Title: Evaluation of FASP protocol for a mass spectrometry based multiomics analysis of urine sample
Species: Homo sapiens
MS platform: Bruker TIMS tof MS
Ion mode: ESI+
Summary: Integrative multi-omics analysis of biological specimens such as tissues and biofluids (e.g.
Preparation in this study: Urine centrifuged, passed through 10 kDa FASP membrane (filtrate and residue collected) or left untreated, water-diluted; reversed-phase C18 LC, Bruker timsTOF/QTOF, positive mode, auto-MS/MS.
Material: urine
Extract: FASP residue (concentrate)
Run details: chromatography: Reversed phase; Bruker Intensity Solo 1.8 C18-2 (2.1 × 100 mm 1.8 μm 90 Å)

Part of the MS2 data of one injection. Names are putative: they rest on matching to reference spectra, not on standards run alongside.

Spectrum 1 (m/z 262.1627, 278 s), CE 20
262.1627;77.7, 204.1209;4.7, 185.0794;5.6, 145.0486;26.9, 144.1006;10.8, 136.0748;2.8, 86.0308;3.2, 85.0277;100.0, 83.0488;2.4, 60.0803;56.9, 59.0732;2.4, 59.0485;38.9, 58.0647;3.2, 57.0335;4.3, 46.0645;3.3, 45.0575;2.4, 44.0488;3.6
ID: CAR 5:0;O, C12H23NO5, [M+H]+; acylcarnitine by its class-specific fragments.
Annotated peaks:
- 262.1627 = C12H24NO5+ (precursor)
- 204.1209 = C9H18NO4+ (loss of C3H6O)
- 185.0794 = C9H13O4+ (loss of C3H11NO)
- 145.0486 = C6H9O4+
- 144.1006 = C7H14NO2+
- 85.0277 = C4H5O2+
- 60.0803 = C3H10N+
- 59.0485 = C3H7O+
- 57.0335 = C3H5O+

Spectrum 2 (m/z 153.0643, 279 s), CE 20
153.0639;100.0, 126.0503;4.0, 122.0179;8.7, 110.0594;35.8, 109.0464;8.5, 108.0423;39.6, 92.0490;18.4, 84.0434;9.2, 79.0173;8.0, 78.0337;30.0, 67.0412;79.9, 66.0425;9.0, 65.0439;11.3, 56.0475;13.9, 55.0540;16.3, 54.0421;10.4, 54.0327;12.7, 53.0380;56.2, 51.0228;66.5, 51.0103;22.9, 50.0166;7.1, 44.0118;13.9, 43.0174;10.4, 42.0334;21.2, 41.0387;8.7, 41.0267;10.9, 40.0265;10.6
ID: [M+H]+ of C7H8N2O2: N1-Methyl-2-pyridone-5-carboxamide, Cn1cc(C(N)=O)ccc1=O. Estimated probability 0.93.
Annotated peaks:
- 153.0639 = C7H9N2O2+ (precursor)
- 110.0594 = C6H8NO+ (loss of HNCO)
- 92.0490 = C6H6N+ (loss of CH3NO2)
- 84.0434 = C4H6NO+ (loss of C3H3NO)
- 79.0173 = C5H3O+ (loss of C2H6N2O)
- 78.0337 = C5H4N+ (loss of C2H5NO2)
- 55.0540 = C4H7+ (loss of C3H2N2O2)
- 54.0327 = C3H4N+ (loss of C4H5NO2)
- 53.0380 = C4H5+
- 51.0228 = C4H3+
- 51.0103 = C3HN+•
- 44.0118 = CH2NO+
- 43.0174 = C2H3O+
- 42.0334 = C2H4N+
- 41.0387 = C3H5+
Structure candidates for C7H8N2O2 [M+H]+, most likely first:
- N1-Methyl-2-pyridone-5-carboxamide, Cn1cc(C(N)=O)ccc1=O, p=0.93
- other, p=0.07

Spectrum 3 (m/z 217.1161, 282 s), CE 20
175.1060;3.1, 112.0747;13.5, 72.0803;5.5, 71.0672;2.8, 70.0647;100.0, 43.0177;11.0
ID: Level 3: C9H16N2O4 | [M+H]+ | 2,5-Bis(acetylamino)pentanoic acid or isomer | CC(=O)NCCCC(NC(C)=O)C(=O)O. (Organic acids and derivatives / Carboxylic acids and derivatives).
Annotated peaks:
- 175.1060 = C7H15N2O3+ (loss of C2H2O)
- 112.0747 = C6H10NO+
- 72.0803 = C4H10N+
- 70.0647 = C4H8N+

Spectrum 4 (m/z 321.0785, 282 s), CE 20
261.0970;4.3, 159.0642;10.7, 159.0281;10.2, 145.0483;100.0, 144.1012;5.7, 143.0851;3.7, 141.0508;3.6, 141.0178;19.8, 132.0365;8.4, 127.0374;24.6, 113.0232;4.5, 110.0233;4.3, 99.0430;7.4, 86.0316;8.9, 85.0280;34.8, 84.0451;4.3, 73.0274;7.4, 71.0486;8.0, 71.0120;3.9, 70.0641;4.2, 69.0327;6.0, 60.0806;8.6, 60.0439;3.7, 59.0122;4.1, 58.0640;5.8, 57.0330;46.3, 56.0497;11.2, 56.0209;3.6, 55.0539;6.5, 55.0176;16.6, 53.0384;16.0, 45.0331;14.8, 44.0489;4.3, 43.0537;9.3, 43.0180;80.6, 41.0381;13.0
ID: Likely formula C12H16O10 ([M+H]+, ion C12H17O10+). Estimated probability 0.79.
Annotated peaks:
- 159.0642 = C7H11O4+
- 159.0281 = C6H7O5+
- 145.0483 = C6H9O4+
- 141.0178 = C6H5O4+
- 127.0374 = C6H7O3+
- 113.0232 = C5H5O3+
- 99.0430 = C5H7O2+
- 85.0280 = C4H5O2+
- 73.0274 = C3H5O2+
- 71.0486 = C4H7O+
- 69.0327 = C4H5O+
- 59.0122 = C2H3O2+
- 57.0330 = C3H5O+
- 55.0539 = C4H7+
- 55.0176 = C3H3O+
- 53.0384 = C4H5+
- 45.0331 = C2H5O+
- 43.0537 = C3H7+
- 43.0180 = C2H3O+
- 41.0381 = C3H5+

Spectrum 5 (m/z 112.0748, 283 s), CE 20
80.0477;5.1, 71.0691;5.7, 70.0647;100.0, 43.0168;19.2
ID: Composition C6H10NO+; not identified further. Possibly formed in the source. Estimated probability 0.99.
Annotated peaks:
- 70.0647 = C4H8N+ (loss of C2H2O)
- 43.0168 = C2H3O+ (loss of C4H7N)

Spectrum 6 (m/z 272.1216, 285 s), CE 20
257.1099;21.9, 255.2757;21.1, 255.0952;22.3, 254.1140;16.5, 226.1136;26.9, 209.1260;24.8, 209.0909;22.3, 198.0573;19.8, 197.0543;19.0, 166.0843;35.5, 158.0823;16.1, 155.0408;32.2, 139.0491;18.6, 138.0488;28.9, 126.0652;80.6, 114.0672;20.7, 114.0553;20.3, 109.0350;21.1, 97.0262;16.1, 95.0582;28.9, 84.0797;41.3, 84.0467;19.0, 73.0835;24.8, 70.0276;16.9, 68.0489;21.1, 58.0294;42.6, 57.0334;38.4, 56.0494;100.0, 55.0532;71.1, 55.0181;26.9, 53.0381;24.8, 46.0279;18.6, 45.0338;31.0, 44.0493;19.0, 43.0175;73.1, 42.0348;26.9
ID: Composition C11H18N3O5+; not identified further. Estimated probability 0.91.
Annotated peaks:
- 255.0952 = C11H15N2O5+ (loss of NH3)
- 209.0909 = C10H13N2O3+ (loss of CH5NO2)
- 197.0543 = C8H9N2O4+ (loss of C3H9NO)
- 166.0843 = C9H12NO2+
- 158.0823 = C10H10N2+•
- 139.0491 = C6H7N2O2+
- 126.0652 = C5H8N3O+
- 97.0262 = C3H3N3O+•
- 84.0797 = C5H10N+
- 70.0276 = C3H4NO+
- 68.0489 = C4H6N+
- 57.0334 = C3H5O+
- 56.0494 = C3H6N+
- 55.0532 = C4H7+
- 55.0181 = C3H3O+
- 53.0381 = C4H5+
- 46.0279 = CH4NO+
- 45.0338 = C2H5O+
- 44.0493 = C2H6N+
- 43.0175 = C2H3O+

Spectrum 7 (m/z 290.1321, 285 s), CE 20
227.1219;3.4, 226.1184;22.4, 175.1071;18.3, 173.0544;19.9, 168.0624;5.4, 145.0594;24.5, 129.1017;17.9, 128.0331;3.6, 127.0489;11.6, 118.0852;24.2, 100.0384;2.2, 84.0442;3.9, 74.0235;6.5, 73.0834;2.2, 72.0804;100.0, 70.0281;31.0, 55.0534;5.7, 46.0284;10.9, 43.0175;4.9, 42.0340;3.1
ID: Likely formula C11H19N3O6 ([M+H]+, ion C11H20N3O6+). Estimated probability 0.99.
Annotated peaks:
- 175.1071 = C7H15N2O3+
- 173.0544 = C6H9N2O4+
- 145.0594 = C5H9N2O3+
- 129.1017 = C6H13N2O+
- 127.0489 = C5H7N2O2+
- 118.0852 = C5H12NO2+
- 74.0235 = C2H4NO2+
- 72.0804 = C4H10N+
- 70.0281 = C3H4NO+
- 55.0534 = C4H7+
- 46.0284 = CH4NO+
- 43.0175 = C2H3O+
Structure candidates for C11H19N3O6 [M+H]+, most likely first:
- Asp-Gly-Val, CC(C)C(NC(=O)CNC(=O)C(N)CC(=O)O)C(=O)O, p=0.09
- CC(C)C(NC(=O)CNC(=O)CC(N)C(=O)O)C(=O)O (in silico), p=0.05
- other, p=0.86

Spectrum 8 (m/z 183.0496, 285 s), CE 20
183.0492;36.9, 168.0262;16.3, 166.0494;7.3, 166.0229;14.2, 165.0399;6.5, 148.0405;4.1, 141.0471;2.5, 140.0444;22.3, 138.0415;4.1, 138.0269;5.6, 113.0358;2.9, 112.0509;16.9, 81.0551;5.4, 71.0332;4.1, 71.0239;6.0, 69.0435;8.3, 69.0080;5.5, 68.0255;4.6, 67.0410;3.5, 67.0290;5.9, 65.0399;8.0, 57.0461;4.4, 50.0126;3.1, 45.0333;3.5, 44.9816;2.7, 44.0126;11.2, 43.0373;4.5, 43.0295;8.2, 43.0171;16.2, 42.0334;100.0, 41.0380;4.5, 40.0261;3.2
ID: Formula C6H6N4O3, ion [M+H]+. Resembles 7-Methyluric acid (Cn1c(O)nc2nc(O)nc(O)c21) but not peak for peak; possibly an isomer. Class: Imidazopyrimidines.
Annotated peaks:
- 183.0492 = C6H7N4O3+ (precursor)
- 168.0262 = C5H4N4O3+•
- 166.0229 = C6H4N3O3+ (loss of NH3)
- 165.0399 = C6H5N4O2+ (loss of H2O)
- 140.0444 = C5H6N3O2+ (loss of HNCO)
- 71.0239 = C2H3N2O+
- 69.0435 = C3H5N2+
- 69.0080 = C2HN2O+
- 67.0290 = C3H3N2+
- 44.0126 = CH2NO+
- 43.0171 = C2H3O+
- 42.0334 = C2H4N+

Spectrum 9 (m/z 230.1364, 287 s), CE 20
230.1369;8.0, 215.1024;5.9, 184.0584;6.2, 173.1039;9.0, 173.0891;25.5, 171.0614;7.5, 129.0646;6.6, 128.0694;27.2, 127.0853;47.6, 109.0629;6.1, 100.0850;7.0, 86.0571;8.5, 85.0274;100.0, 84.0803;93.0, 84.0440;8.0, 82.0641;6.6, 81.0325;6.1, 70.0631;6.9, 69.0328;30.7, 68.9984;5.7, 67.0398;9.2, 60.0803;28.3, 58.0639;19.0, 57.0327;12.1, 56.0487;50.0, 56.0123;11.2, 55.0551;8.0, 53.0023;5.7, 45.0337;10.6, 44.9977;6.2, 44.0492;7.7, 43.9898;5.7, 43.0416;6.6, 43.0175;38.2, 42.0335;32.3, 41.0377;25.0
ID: Composition C11H20NO4+; not identified further. Estimated probability 1.00.
Annotated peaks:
- 230.1369 = C11H20NO4+ (precursor)
- 128.0694 = C6H10NO2+
- 85.0274 = C4H5O2+
- 84.0803 = C5H10N+
- 84.0440 = C4H6NO+
- 82.0641 = C5H8N+
- 81.0325 = C5H5O+
- 69.0328 = C4H5O+
- 60.0803 = C3H10N+
- 58.0639 = C3H8N+
- 57.0327 = C3H5O+
- 56.0487 = C3H6N+
- 56.0123 = C2H2NO+
- 53.0023 = C3HO+
- 45.0337 = C2H5O+
- 44.9977 = CHO2+
- 44.0492 = C2H6N+
- 43.0175 = C2H3O+
- 42.0335 = C2H4N+
- 41.0377 = C3H5+

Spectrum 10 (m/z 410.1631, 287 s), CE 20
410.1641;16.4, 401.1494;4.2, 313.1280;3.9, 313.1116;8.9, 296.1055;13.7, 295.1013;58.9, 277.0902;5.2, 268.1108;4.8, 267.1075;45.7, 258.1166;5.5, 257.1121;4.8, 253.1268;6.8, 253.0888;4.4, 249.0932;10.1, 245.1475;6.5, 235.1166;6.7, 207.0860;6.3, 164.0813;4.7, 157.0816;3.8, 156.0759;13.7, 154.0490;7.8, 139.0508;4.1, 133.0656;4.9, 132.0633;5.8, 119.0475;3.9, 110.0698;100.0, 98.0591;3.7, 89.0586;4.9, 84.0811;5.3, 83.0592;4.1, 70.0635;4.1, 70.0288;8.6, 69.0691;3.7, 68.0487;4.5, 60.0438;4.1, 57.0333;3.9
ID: Likely formula C17H23N5O7 ([M+H]+, ion C17H24N5O7+). Likely class: Polypeptides. Estimated probability 0.94.
Annotated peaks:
- 410.1641 = C17H24N5O7+ (precursor)
- 313.1116 = C12H17N4O6+ (loss of C5H7NO)
- 295.1013 = C12H15N4O5+
- 277.0902 = C12H13N4O4+
- 267.1075 = C11H15N4O4+
- 257.1121 = C11H17N2O5+
- 245.1475 = C11H21N2O4+
- 207.0860 = C9H11N4O2+
- 164.0813 = C8H10N3O+
- 156.0759 = C6H10N3O2+
- 154.0490 = C7H8NO3+
- 110.0698 = C5H8N3+
- 89.0586 = C4H9O2+
- 84.0811 = C5H10N+
- 83.0592 = C4H7N2+
- 70.0288 = C3H4NO+
- 68.0487 = C4H6N+
- 60.0438 = C2H6NO+
Structure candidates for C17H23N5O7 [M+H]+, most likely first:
- CC(=O)NC(CC(=O)O)C(=O)NC(Cc1cnc[nH]1)C(=O)N1CCCC1C(=O)O (in silico), p=0.22
- other, p=0.78

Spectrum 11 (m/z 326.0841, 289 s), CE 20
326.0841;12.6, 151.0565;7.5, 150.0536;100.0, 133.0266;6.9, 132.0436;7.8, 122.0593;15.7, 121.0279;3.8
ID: Composition C14H16NO8+; not identified further. Likely class: Organooxygen compounds. Estimated probability 0.99.
Annotated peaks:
- 326.0841 = C14H16NO8+ (precursor)
- 150.0536 = C8H8NO2+
- 133.0266 = C8H5O2+
- 132.0436 = C8H6NO+
- 122.0593 = C7H8NO+

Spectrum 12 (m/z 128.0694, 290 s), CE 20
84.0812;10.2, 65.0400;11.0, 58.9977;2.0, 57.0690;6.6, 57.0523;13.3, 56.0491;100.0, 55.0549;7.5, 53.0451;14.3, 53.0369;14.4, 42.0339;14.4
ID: Composition C6H10NO2+; not identified further. Possibly formed in the source. Estimated probability 0.98.
Annotated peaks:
- 57.0690 = C4H9+ (loss of C2HNO2)
- 56.0491 = C3H6N+ (loss of C3H4O2)
- 42.0339 = C2H4N+ (loss of C4H6O2)

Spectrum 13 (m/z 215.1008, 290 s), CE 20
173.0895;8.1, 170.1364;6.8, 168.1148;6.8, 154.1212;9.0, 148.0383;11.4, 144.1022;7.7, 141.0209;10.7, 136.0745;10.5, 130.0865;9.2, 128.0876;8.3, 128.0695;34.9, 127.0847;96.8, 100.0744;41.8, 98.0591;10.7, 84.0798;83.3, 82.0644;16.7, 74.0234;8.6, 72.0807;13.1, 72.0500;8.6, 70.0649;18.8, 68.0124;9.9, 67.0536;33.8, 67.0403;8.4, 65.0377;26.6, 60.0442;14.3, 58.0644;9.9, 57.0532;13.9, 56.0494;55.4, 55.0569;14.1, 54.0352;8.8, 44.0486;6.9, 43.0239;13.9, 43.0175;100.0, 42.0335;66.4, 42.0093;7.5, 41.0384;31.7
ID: Composition C9H15N2O4+; not identified further. Likely class: Carboxylic acids and derivatives. Estimated probability 0.99.
Annotated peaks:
- 148.0383 = C8H6NO2+ (loss of CH9NO2)
- 136.0745 = C8H10NO+ (loss of CH5NO3)
- 128.0695 = C6H10NO2+ (loss of C3H5NO2)
- 127.0847 = C6H11N2O+ (loss of C3H4O3)
- 100.0744 = C5H10NO+
- 98.0591 = C5H8NO+
- 84.0798 = C5H10N+
- 82.0644 = C5H8N+
- 74.0234 = C2H4NO2+
- 72.0807 = C4H10N+
- 70.0649 = C4H8N+
- 68.0124 = C3H2NO+
- 67.0536 = C5H7+
- 65.0377 = C5H5+
- 60.0442 = C2H6NO+
- 58.0644 = C3H8N+
- 56.0494 = C3H6N+
- 44.0486 = C2H6N+
- 43.0175 = C2H3O+
- 42.0335 = C2H4N+
- 41.0384 = C3H5+

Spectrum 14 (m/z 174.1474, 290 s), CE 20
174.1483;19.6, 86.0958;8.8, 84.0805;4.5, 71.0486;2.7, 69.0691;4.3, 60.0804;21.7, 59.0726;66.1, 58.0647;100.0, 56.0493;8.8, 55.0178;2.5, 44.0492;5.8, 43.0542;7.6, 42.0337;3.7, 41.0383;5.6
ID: Composition C9H20NO2+; not identified further. Likely class: Carboxylic acids and derivatives. Estimated probability 1.00.
Annotated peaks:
- 174.1483 = C9H20NO2+ (precursor)
- 86.0958 = C5H12N+ (loss of C4H8O2)
- 84.0805 = C5H10N+ (loss of C4H10O2)
- 69.0691 = C5H9+
- 60.0804 = C3H10N+
- 58.0647 = C3H8N+
- 56.0493 = C3H6N+
- 44.0492 = C2H6N+
- 43.0542 = C3H7+
- 41.0383 = C3H5+

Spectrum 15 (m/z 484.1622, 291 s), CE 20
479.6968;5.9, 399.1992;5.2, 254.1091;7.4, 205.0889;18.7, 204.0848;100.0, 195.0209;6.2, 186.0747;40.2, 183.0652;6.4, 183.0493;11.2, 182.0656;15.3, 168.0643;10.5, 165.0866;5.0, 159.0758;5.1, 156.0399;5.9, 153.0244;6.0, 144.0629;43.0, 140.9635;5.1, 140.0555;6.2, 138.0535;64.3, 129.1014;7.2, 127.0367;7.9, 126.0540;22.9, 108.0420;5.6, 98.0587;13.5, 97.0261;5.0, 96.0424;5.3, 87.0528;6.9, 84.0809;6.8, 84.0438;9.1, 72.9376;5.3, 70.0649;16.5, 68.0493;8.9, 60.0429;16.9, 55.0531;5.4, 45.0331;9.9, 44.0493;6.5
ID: Composition C18H30NO14+; not identified further. Likely class: Organooxygen compounds. Estimated probability 0.98.
Annotated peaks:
- 204.0848 = C8H14NO5+
- 186.0747 = C8H12NO4+
- 183.0493 = C5H11O7+
- 168.0643 = C8H10NO3+
- 138.0535 = C7H8NO2+
- 126.0540 = C6H8NO2+
- 98.0587 = C5H8NO+
- 84.0809 = C5H10N+
- 84.0438 = C4H6NO+
- 70.0649 = C4H8N+
- 68.0493 = C4H6N+
- 55.0531 = C4H7+
- 45.0331 = C2H5O+
- 44.0493 = C2H6N+

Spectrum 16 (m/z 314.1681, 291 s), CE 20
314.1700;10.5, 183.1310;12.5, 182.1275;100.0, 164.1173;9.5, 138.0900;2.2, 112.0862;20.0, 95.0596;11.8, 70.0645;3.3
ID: Likely formula C14H23N3O5 ([M+H]+, ion C14H24N3O5+). Estimated probability 0.97.
Annotated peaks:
- 314.1700 = C14H24N3O5+ (precursor)
- 182.1275 = C9H16N3O+
- 164.1173 = C9H14N3+
- 112.0862 = C5H10N3+
- 95.0596 = C5H7N2+

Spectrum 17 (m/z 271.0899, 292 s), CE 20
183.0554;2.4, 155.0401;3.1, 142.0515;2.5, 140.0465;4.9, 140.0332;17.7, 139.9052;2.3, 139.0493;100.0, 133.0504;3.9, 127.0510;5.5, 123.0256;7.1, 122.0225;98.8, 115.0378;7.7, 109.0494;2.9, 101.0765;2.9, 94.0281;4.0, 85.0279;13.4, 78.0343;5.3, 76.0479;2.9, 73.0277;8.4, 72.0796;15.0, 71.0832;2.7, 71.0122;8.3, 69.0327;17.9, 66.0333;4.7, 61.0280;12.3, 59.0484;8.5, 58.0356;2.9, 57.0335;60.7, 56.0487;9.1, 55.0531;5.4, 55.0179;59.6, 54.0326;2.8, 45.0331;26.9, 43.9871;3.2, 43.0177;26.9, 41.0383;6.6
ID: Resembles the [M+H]+ spectrum of 5-Methyluridine (Cc1cn(C2OC(CO)C(O)C2O)c(=O)[nH]c1=O, m/z 259.0925); the precursor differs by +C. (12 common, 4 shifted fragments) Likely C11H14N2O6, observed as [M+H]+. The link is tentative.
Annotated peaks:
- 139.0493 = C6H7N2O2+
- 122.0225 = C6H4NO2+
- 94.0281 = C5H4NO+
- 85.0279 = C4H5O2+
- 73.0277 = C3H5O2+
- 71.0122 = C3H3O2+
- 69.0327 = C4H5O+
- 66.0333 = C4H4N+
- 61.0280 = C2H5O2+
- 59.0484 = C3H7O+
- 57.0335 = C3H5O+
- 56.0487 = C3H6N+
- 55.0179 = C3H3O+
- 54.0326 = C3H4N+
- 45.0331 = C2H5O+
- 43.0177 = C2H3O+
- 41.0383 = C3H5+

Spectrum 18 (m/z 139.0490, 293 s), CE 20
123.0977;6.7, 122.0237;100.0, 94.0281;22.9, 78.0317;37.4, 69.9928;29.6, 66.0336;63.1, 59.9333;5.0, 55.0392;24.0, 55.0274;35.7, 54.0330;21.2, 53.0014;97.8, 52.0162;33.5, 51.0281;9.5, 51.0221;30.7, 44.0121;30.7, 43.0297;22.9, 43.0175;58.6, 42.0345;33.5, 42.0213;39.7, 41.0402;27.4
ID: Composition C6H7N2O2+; not identified further. Estimated probability 0.93.
Annotated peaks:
- 122.0237 = C6H4NO2+ (loss of NH3)
- 94.0281 = C5H4NO+ (loss of CH3NO)
- 69.9928 = C2NO2+ (loss of C4H7N)
- 66.0336 = C4H4N+ (loss of C2H3NO2)
- 54.0330 = C3H4N+ (loss of C3H3NO2)
- 53.0014 = C3HO+ (loss of C3H6N2O)
- 51.0221 = C4H3+ (loss of C2H4N2O2)
- 44.0121 = CH2NO+ (loss of C5H5NO)
- 43.0175 = C2H3O+ (loss of C4H4N2O)
- 42.0345 = C2H4N+ (loss of C4H3NO2)
